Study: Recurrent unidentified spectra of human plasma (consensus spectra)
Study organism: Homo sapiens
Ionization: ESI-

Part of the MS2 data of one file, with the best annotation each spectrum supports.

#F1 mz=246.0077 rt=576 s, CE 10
246.0073 Th, 100 = precursor;
166.0506 Th, 10 = C8H8NO3- (SO3 lost);
200.8806 Th, 1;
167.0539 Th, 1;
112.9852 Th, 1;
116.9282 Th, 1
Call: Likely formula C8H9NO6S ([M-H]-, ion C8H8NO6S-). (p = 0.91).
Candidates for C8H9NO6S [M-H]-, with the chance of each: [5-(2-aminoacetyl)-2-hydroxyphenyl] hydrogen sulfate, NCC(=O)c1ccc(O)c(OS(=O)(=O)O)c1: 0.12; Cc1cc(C)c([N+](=O)[O-])c(OS(=O)(=O)O)c1 (in silico): 0.05; COC(=O)c1cc(N)ccc1OS(=O)(=O)O (in silico): 0.03; something else: 0.80

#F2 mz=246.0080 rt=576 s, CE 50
124.0404 Th, 100 = C6H6NO2-;
166.0509 Th, 76 = C8H8NO3- (SO3 lost);
123.0326 Th, 23 = C6H5NO2-•;
167.0542 Th, 6;
125.0437 Th, 5;
79.9573 Th, 3
Call: Likely formula C8H9NO6S ([M-H]-, ion C8H8NO6S-). Likely class: Organic sulfuric acids and derivatives. (p = 0.96)

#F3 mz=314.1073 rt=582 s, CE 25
314.1065 Th, 100 = precursor;
234.1496 Th, 19 = C14H20NO2- (SO3 lost);
235.1532 Th, 2;
79.9571 Th, 1;
165.0190 Th, 1
Call: Likely formula C14H21NO5S ([M-H]-, ion C14H20NO5S-). Likely class: Organic sulfuric acids and derivatives. (p = 0.96).
Candidates for C14H21NO5S [M-H]-, with the chance of each: CNCC1CCCCC1(O)c1cccc(OS(=O)(=O)O)c1: 0.49; something else: 0.51

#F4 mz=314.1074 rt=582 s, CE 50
234.1497 Th, 100 = C14H20NO2- (SO3 lost);
93.0343 Th, 34 = C6H5O-;
235.1532 Th, 11;
79.9571 Th, 9;
97.0656 Th, 7 = C6H9O-
Call: Likely formula C14H21NO5S ([M-H]-, ion C14H20NO5S-). Likely class: Organic sulfuric acids and derivatives. (p = 0.94).
Candidates for C14H21NO5S [M-H]-, with the chance of each: CNCC1CCCCC1(O)c1cccc(OS(=O)(=O)O)c1: 0.49; something else: 0.51

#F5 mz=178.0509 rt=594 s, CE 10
178.0505 Th, 100 = precursor;
134.0607 Th, 25 = C8H8NO- (CO2 lost);
83.9305 Th, 8;
59.0134 Th, 4 = C2H3O2-;
121.0290 Th, 3 = C7H5O2- (C2H3NO lost);
71.0133 Th, 3 = C3H3O2-;
89.0238 Th, 2 = C3H5O3- (C6H3N lost)
Call: The ion is C9H8NO3-. (p = 1.00)

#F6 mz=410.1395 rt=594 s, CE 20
332.1614 Th, 100 = C17H22N3O4- (CH2O2S lost);
238.1197 Th, 62 = C11H16N3O3-;
315.1349 Th, 42 = C17H19N2O4- (CH5NO2S lost);
410.1388 Th, 20 = precursor;
295.0754 Th, 16 = C13H15N2O4S-;
114.0385 Th, 16 = C5H8NS-;
158.0282 Th, 15 = C6H8NO2S-;
221.0932 Th, 15 = C11H13N2O3-;
333.1646 Th, 15;
93.0348 Th, 7 = C6H5O-;
336.1198 Th, 7 = C15H18N3O6- (C3H6S lost);
274.9024 Th, 7;
251.1035 Th, 6 = C12H15N2O4-;
316.1382 Th, 6
Call: Likely formula C18H25N3O6S ([M-H]-, ion C18H24N3O6S-). (p = 0.98)

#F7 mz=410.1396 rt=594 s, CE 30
238.1197 Th, 100 = C11H16N3O3-;
192.0778 Th, 68 = C9H10N3O2-;
93.0347 Th, 54 = C6H5O-;
114.0384 Th, 38 = C5H8NS-;
221.0931 Th, 37 = C11H13N2O3-;
315.1348 Th, 28 = C17H19N2O4- (CH5NO2S lost);
205.0617 Th, 17 = C10H9N2O3-;
332.1616 Th, 14 = C17H22N3O4- (CH2O2S lost);
206.8978 Th, 12;
269.0931 Th, 9 = C15H13N2O3-;
133.0294 Th, 9 = C8H5O2-;
286.1195 Th, 8 = C15H16N3O3-;
239.1230 Th, 8;
193.0618 Th, 8 = C9H9N2O3-
Call: Likely formula C18H25N3O6S ([M-H]-, ion C18H24N3O6S-). (p = 0.97)

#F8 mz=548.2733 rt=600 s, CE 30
277.1190 Th, 100 = C14H17N2O4-;
548.2718 Th, 87 = precursor;
180.0662 Th, 14 = C9H10NO3-;
233.1294 Th, 13 = C13H17N2O2-;
278.1220 Th, 13;
474.2711 Th, 11 = C24H36N5O5- (C2H2O3 lost);
518.2620 Th, 11 = C25H36N5O7- (CH2O lost);
294.9897 Th, 10;
348.1560 Th, 9 = C17H22N3O5-;
199.1084 Th, 8 = C9H15N2O3-;
167.0819 Th, 7 = C8H11N2O2-;
165.0190 Th, 6 = C8H5O4-;
304.1664 Th, 6 = C16H22N3O3-;
530.2602 Th, 6 = C26H36N5O7- (H2O lost)
Call: Likely formula C26H39N5O8 ([M-H]-, ion C26H38N5O8-). Likely class: Polypeptides. (p = 0.98)

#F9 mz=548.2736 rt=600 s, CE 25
548.2718 Th, 100 = precursor;
277.1190 Th, 30 = C14H17N2O4-;
294.9900 Th, 6;
165.0187 Th, 4 = C8H5O4-;
518.2613 Th, 4 = C25H36N5O7- (CH2O lost);
180.0659 Th, 4 = C9H10NO3-;
234.9533 Th, 4;
199.1080 Th, 3 = C9H15N2O3-;
348.1561 Th, 3 = C17H22N3O5-;
530.2605 Th, 3 = C26H36N5O7- (H2O lost);
278.1216 Th, 3;
474.2707 Th, 2 = C24H36N5O5- (C2H2O3 lost);
233.1288 Th, 2 = C13H17N2O2-
Call: Likely formula C26H39N5O8 ([M-H]-, ion C26H38N5O8-). Likely class: Polypeptides. (p = 0.99)

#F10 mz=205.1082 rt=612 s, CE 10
205.1077 Th, 100 = precursor;
127.1124 Th, 9 = C8H15O- (CH2O4 lost);
75.0084 Th, 7 = C2H3O3-;
187.0972 Th, 3 = C9H15O4- (H2O lost);
59.0133 Th, 2 = C2H3O2-;
179.0194 Th, 1;
187.9566 Th, 1
Call: The ion is C9H17O5-. (p = 0.98)

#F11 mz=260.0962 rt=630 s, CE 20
182.1185 Th, 100 = C10H16NO2- (CH2O2S lost);
226.1082 Th, 25 = C11H16NO4- (H2S lost);
183.1220 Th, 11;
129.0555 Th, 4 = C6H9O3-;
260.0960 Th, 4 = precursor;
146.9230 Th, 3
Call: Likely formula C11H19NO4S ([M-H]-, ion C11H18NO4S-). Likely class: Carboxylic acids and derivatives. (p = 0.98)

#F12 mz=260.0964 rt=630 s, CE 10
260.0960 Th, 100 = precursor;
226.1083 Th, 98 = C11H16NO4- (H2S lost);
182.1186 Th, 58 = C10H16NO2- (CH2O2S lost);
227.1119 Th, 12;
183.1217 Th, 5;
146.9232 Th, 4;
192.9285 Th, 3
Call: Likely formula C11H19NO4S ([M-H]-, ion C11H18NO4S-). Likely class: Carboxylic acids and derivatives. (p = 0.98)

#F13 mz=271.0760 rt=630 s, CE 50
74.0245 Th, 100 = C2H4NO2-;
124.0765 Th, 23 = C7H10NO-;
97.0656 Th, 15 = C6H9O-;
163.0873 Th, 8 = C9H11N2O-;
71.0248 Th, 7 = C2H3N2O-;
100.0035 Th, 5 = C3H2NO3-;
83.0498 Th, 5 = C5H7O-;
110.0605 Th, 4 = C6H8NO-;
121.0288 Th, 3;
225.0875 Th, 3
Call: Likely formula C11H16N2O4S ([M-H]-, ion C11H15N2O4S-). (p = 0.73)

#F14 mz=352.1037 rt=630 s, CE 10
352.1031 Th, 100 = precursor;
308.1135 Th, 29 = C15H18NO6- (CO2 lost);
248.0924 Th, 19 = C13H14NO4-;
180.0660 Th, 10 = C9H10NO3-;
136.0764 Th, 9 = C8H10NO-;
252.0874 Th, 8 = C12H14NO5-;
208.0973 Th, 6 = C11H14NO3-;
306.8993 Th, 4;
262.8574 Th, 4;
190.9278 Th, 4;
309.1165 Th, 4;
204.1020 Th, 3 = C12H14NO2-;
291.1102 Th, 3;
249.0960 Th, 3
Call: Ion formula probably C16H18NO8-. (p = 0.80)

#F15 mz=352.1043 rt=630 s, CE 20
248.0929 Th, 100 = C13H14NO4-;
136.0770 Th, 77 = C8H10NO-;
180.0668 Th, 52 = C9H10NO3-;
208.0981 Th, 39 = C11H14NO3-;
204.1031 Th, 32 = C12H14NO2-;
252.0878 Th, 21 = C12H14NO5-;
308.1137 Th, 21 = C15H18NO6- (CO2 lost);
117.0196 Th, 15 = C4H5O4-;
190.0874 Th, 13 = C11H12NO2-;
145.0508 Th, 12 = C6H9O4-;
218.8682 Th, 12;
249.0965 Th, 12;
352.1039 Th, 11 = precursor;
144.0430 Th, 11
Call: Likely formula C16H19NO8 ([M-H]-, ion C16H18NO8-). (p = 0.87)

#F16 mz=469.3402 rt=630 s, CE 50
83.0503 Th, 100 = C5H7O-;
243.1714 Th, 74 = C12H23N2O3-;
199.1816 Th, 27 = C11H23N2O-;
225.1609 Th, 19 = C12H21N2O2-;
100.0768 Th, 17 = C5H10NO-;
81.0346 Th, 17 = C5H5O-;
224.1766 Th, 16 = C12H22N3O-;
469.3392 Th, 12 = precursor;
244.1749 Th, 8;
353.2085 Th, 6 = C18H29N2O5-;
341.2929 Th, 5;
84.0535 Th, 4;
269.1507 Th, 3;
242.1876 Th, 3
Call: Likely formula C24H46N4O5 ([M-H]-, ion C24H45N4O5-). (p = 0.98).
Candidates for C24H46N4O5 [M-H]-, with the chance of each: NCCCCCCNC(=O)CCCCC(=O)NCCCCCCNC(=O)CCCCC(=O)O: 0.43; something else: 0.57

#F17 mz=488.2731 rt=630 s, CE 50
144.0778 Th, 100 = C5H10N3O2-;
130.0874 Th, 99 = C6H12NO2-;
150.0560 Th, 41 = C8H8NO2-;
256.2029 Th, 37 = C13H26N3O2-;
199.1815 Th, 27 = C11H23N2O-;
243.1713 Th, 24 = C12H23N2O3-;
327.2400 Th, 17 = C16H31N4O3-;
230.0129 Th, 15;
174.0883 Th, 13 = C6H12N3O3-;
87.0565 Th, 13 = C3H7N2O-;
148.9568 Th, 12;
73.0409 Th, 11 = C2H5N2O-;
201.0994 Th, 11 = C7H13N4O3-;
156.0779 Th, 10 = C6H10N3O2-
Call: Likely formula C21H39N5O8 ([M-H]-, ion C21H38N5O8-). (p = 0.98)

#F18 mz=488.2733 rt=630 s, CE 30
458.2618 Th, 100 = C20H36N5O7- (CH2O lost);
488.2721 Th, 35 = precursor;
174.0886 Th, 31 = C6H12N3O3-;
428.2511 Th, 21 = C19H34N5O6- (C2H4O2 lost);
459.2650 Th, 17;
130.0876 Th, 10 = C6H12NO2-;
144.0781 Th, 10 = C5H10N3O2-;
440.2514 Th, 9 = C20H34N5O6- (CH4O2 lost);
230.0130 Th, 9;
470.2618 Th, 7 = C21H36N5O7- (H2O lost);
312.1929 Th, 7 = C15H26N3O4-;
243.1715 Th, 6 = C12H23N2O3-;
156.0780 Th, 5 = C6H10N3O2-;
181.0982 Th, 4 = C9H13N2O2-
Call: The ion is C21H38N5O8-. (p = 0.96)

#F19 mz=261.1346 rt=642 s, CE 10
261.1341 Th, 100 = precursor;
129.0557 Th, 13 = C6H9O3-;
199.1338 Th, 5 = C11H19O3- (CH2O3 lost);
193.0482 Th, 4;
146.9230 Th, 2;
192.9289 Th, 2;
178.2158 Th, 1;
173.8713 Th, 1
Call: The ion is C12H21O6-. (p = 0.96).
Candidates for C12H22O6 [M-H]-, with the chance of each: 2,3-dibutyl-2,3-dihydroxybutanedioic acid, CCCCC(O)(C(=O)O)C(O)(CCCC)C(=O)O: 0.10; 2,3-dihydroxy-2,3-bis(2-methylpropyl)butanedioic acid, CC(C)CC(O)(C(=O)O)C(O)(CC(C)C)C(=O)O: 0.05; something else: 0.85

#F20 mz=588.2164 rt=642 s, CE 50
88.0402 Th, 100 = C3H6NO2-;
155.0459 Th, 79 = C6H7N2O3-;
281.1141 Th, 67 = C13H17N2O5-;
166.0870 Th, 39 = C9H12NO2-;
96.0088 Th, 35 = C4H2NO2-;
114.0194 Th, 34 = C4H4NO3-;
183.1135 Th, 27 = C9H15N2O2-;
193.1345 Th, 22 = C11H17N2O-;
219.1133 Th, 20 = C12H15N2O2-;
96.0452 Th, 19 = C5H6NO-;
139.0874 Th, 18 = C7H11N2O-;
237.1242 Th, 15 = C12H17N2O3-;
248.9712 Th, 14;
149.0351 Th, 13 = C7H5N2O2-
Call: Likely formula C23H35N5O13 ([M-H]-, ion C23H34N5O13-). (p = 0.97)

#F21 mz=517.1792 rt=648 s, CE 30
210.0768 Th, 100 = C10H12NO4-;
155.0458 Th, 42 = C6H7N2O3-;
228.0874 Th, 22 = C10H14NO5-;
173.0564 Th, 21 = C6H9N2O4-;
270.0729 Th, 19 = C10H12N3O6-;
307.0931 Th, 14 = C14H15N2O6-;
325.1040 Th, 13 = C14H17N2O7-;
211.0356 Th, 12 = C8H7N2O5-;
130.0870 Th, 11 = C6H12NO2-;
252.0624 Th, 11 = C10H10N3O5-;
114.0193 Th, 11 = C4H4NO3-;
168.0299 Th, 10 = C7H6NO4-;
96.0087 Th, 8 = C4H2NO2-;
184.0976 Th, 7 = C9H14NO3-
Call: Likely formula C20H30N4O12 ([M-H]-, ion C20H29N4O12-). (p = 0.98)

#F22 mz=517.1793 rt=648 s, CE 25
210.0769 Th, 100 = C10H12NO4-;
325.1039 Th, 45 = C14H17N2O7-;
270.0731 Th, 35 = C10H12N3O6-;
155.0458 Th, 35 = C6H7N2O3-;
307.0932 Th, 33 = C14H15N2O6-;
228.0873 Th, 26 = C10H14NO5-;
173.0564 Th, 19 = C6H9N2O4-;
252.0624 Th, 13 = C10H10N3O5-;
168.0299 Th, 12 = C7H6NO4-;
481.1573 Th, 10 = C20H25N4O10- (2 H2O lost);
211.0358 Th, 10 = C8H7N2O5-;
368.0736 Th, 9 = C14H14N3O9-;
211.0802 Th, 8;
499.1695 Th, 7
Call: Likely formula C20H30N4O12 ([M-H]-, ion C20H29N4O12-). (p = 0.99)

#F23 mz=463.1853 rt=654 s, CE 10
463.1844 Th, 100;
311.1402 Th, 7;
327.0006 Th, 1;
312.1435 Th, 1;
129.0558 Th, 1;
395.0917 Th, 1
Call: Unassigned.

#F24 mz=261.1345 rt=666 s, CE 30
129.0556 Th, 100 = C6H9O3-;
199.1338 Th, 13 = C11H19O3- (CH2O3 lost);
130.0590 Th, 6;
131.0713 Th, 4;
261.1342 Th, 3 = precursor;
115.0764 Th, 3
Call: Likely formula C12H22O6 ([M-H]-, ion C12H21O6-). Likely class: Fatty Acyls. (p = 0.99).
Candidates for C12H22O6 [M-H]-, with the chance of each: 2,3-dihydroxy-2,3-bis(2-methylpropyl)butanedioic acid, CC(C)CC(O)(C(=O)O)C(O)(CC(C)C)C(=O)O: 0.22; 2,3-dibutyl-2,3-dihydroxybutanedioic acid, CCCCC(O)(C(=O)O)C(O)(CCCC)C(=O)O: 0.14; 2,3-di(butan-2-yl)-2,3-dihydroxybutanedioic acid, CCC(C)C(O)(C(=O)O)C(O)(C(=O)O)C(C)CC: 0.04; something else: 0.60

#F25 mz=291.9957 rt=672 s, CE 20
212.0384 Th, 100 = C9H10NO3S- (SO3 lost);
291.9953 Th, 22 = precursor;
197.0149 Th, 13 = C8H7NO3S-•;
213.0419 Th, 7;
276.9718 Th, 7;
157.0116 Th, 6;
89.0242 Th, 6 = C3H5O3-;
96.9598 Th, 5 = HO4S-;
229.0047 Th, 3
Call: Likely formula C9H11NO6S2 ([M-H]-, ion C9H10NO6S2-). (p = 0.91)

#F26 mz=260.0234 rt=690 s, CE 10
260.0230 Th, 100 = precursor;
180.0663 Th, 7 = C9H10NO3- (SO3 lost);
146.9607 Th, 1;
79.9570 Th, 1;
146.9229 Th, 1;
192.9284 Th, 1
Call: Likely formula C9H11NO6S ([M-H]-, ion C9H10NO6S-). (p = 0.90).
Candidates for C9H11NO6S [M-H]-, with the chance of each: tyrosine O-sulfate, NC(Cc1ccc(OS(=O)(=O)O)cc1)C(=O)O: 0.26; 5-(morpholine-4-carbonyl)furan-2-sulfonic acid, O=C(c1ccc(S(=O)(=O)O)o1)N1CCOCC1: 0.05; something else: 0.69

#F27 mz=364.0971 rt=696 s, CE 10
364.0964 Th, 100 = precursor;
286.1190 Th, 82 = C15H16N3O3- (CH2O2S lost);
249.0333 Th, 34 = C11H9N2O3S-;
330.1087 Th, 32 = C16H16N3O5- (H2S lost);
192.0772 Th, 16 = C9H10N3O2-;
287.1225 Th, 10;
243.1133 Th, 5 = C14H15N2O2-;
174.9554 Th, 5;
331.1122 Th, 4;
290.0776 Th, 3;
275.8879 Th, 3;
250.0368 Th, 3
Call: Likely formula C16H19N3O5S ([M-H]-, ion C16H18N3O5S-). (p = 0.95).
Candidates for C16H19N3O5S [M-H]-, with the chance of each: Amoxicillin, CC1(C)SC2C(NC(=O)C(N)c3ccc(O)cc3)C(=O)N2C1C(=O)O: 0.29; amoxicillin diketopiperazine, CC1(C)SC(C2NC(=O)C(c3ccc(O)cc3)NC2=O)NC1C(=O)O: 0.20; something else: 0.51

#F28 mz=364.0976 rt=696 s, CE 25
286.1195 Th, 100 = C15H16N3O3- (CH2O2S lost);
192.0778 Th, 30 = C9H10N3O2-;
243.1138 Th, 27 = C14H15N2O2-;
133.0295 Th, 16 = C8H5O2-;
249.0338 Th, 15 = C11H9N2O3S-;
93.0347 Th, 14 = C6H5O-;
287.1229 Th, 13;
149.0230 Th, 8;
114.0383 Th, 7 = C5H8NS-;
200.0590 Th, 7;
152.0829 Th, 6 = C7H10N3O-;
174.9561 Th, 6;
188.9863 Th, 6 = C6H5O5S-;
205.0617 Th, 6 = C10H9N2O3-
Call: Likely formula C16H19N3O5S ([M-H]-, ion C16H18N3O5S-). (p = 0.99).
Candidates for C16H19N3O5S [M-H]-, with the chance of each: Amoxicillin, CC1(C)SC2C(NC(=O)C(N)c3ccc(O)cc3)C(=O)N2C1C(=O)O: 0.29; amoxicillin diketopiperazine, CC1(C)SC(C2NC(=O)C(c3ccc(O)cc3)NC2=O)NC1C(=O)O: 0.20; something else: 0.51

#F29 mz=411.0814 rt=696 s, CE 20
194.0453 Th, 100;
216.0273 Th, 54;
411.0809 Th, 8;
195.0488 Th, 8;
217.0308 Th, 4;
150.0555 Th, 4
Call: No confident match or formula.

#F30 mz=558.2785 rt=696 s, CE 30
329.1827 Th, 100 = C14H25N4O5-;
210.0769 Th, 15 = C10H12NO4-;
127.0510 Th, 14 = C5H7N2O2-;
330.1861 Th, 12;
183.1136 Th, 9 = C9H15N2O2-;
311.1722 Th, 7 = C14H23N4O4-;
338.1354 Th, 3;
540.2673 Th, 3;
138.0557 Th, 3
Call: Likely formula C24H41N5O10 ([M-H]-, ion C24H40N5O10-). (p = 0.99)

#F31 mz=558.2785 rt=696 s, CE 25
329.1827 Th, 100 = C14H25N4O5-;
540.2670 Th, 13 = C24H38N5O9- (H2O lost);
210.0768 Th, 12 = C10H12NO4-;
330.1860 Th, 12;
427.1828 Th, 8 = C18H27N4O8-;
338.1354 Th, 7 = C15H20N3O6-;
311.1721 Th, 5 = C14H23N4O4-;
127.0509 Th, 5 = C5H7N2O2-;
558.2772 Th, 4 = precursor;
339.2034 Th, 4;
183.1136 Th, 3;
541.2702 Th, 3
Call: Likely formula C24H41N5O10 ([M-H]-, ion C24H40N5O10-). (p = 1.00)

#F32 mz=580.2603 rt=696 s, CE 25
351.1646 Th, 100;
449.1646 Th, 71 = C18H26N4NaO8-;
562.2487 Th, 53 = C24H37N5NaO9- (H2O lost);
580.2588 Th, 33 = precursor;
329.1828 Th, 24;
360.1169 Th, 21;
378.1277 Th, 15 = C15H21N3NaO7-;
405.1756 Th, 12;
450.1676 Th, 12;
563.2517 Th, 12;
352.1682 Th, 11;
250.0693 Th, 9 = C10H13NNaO5-;
265.0438 Th, 9 = C9H10N2NaO6-;
267.0961 Th, 8 = C10H16N2NaO5-
Call: Likely formula C24H41N5O10 ([M+Na-2H]-, ion C24H39N5NaO10-). Another ion of the same compound would help confirm this. (p = 0.91)

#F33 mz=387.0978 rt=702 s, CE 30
257.0342 Th, 100 = C7H15O6P2-;
275.0446 Th, 77 = C7H17O7P2-;
144.9817 Th, 31 = CH7O4P2-;
187.0286 Th, 26 = C4H13O4P2-;
129.0556 Th, 17 = C6H9O3-;
205.0392 Th, 16 = C4H15O5P2-;
185.0129 Th, 9 = C4H11O4P2-;
162.9923 Th, 9 = CH9O5P2-;
258.0376 Th, 8;
255.0185 Th, 8 = C7H13O6P2-;
276.0481 Th, 5;
144.9591 Th, 5;
297.0652 Th, 4;
273.0291 Th, 4
Call: Level 4: C13H25O9P2-.
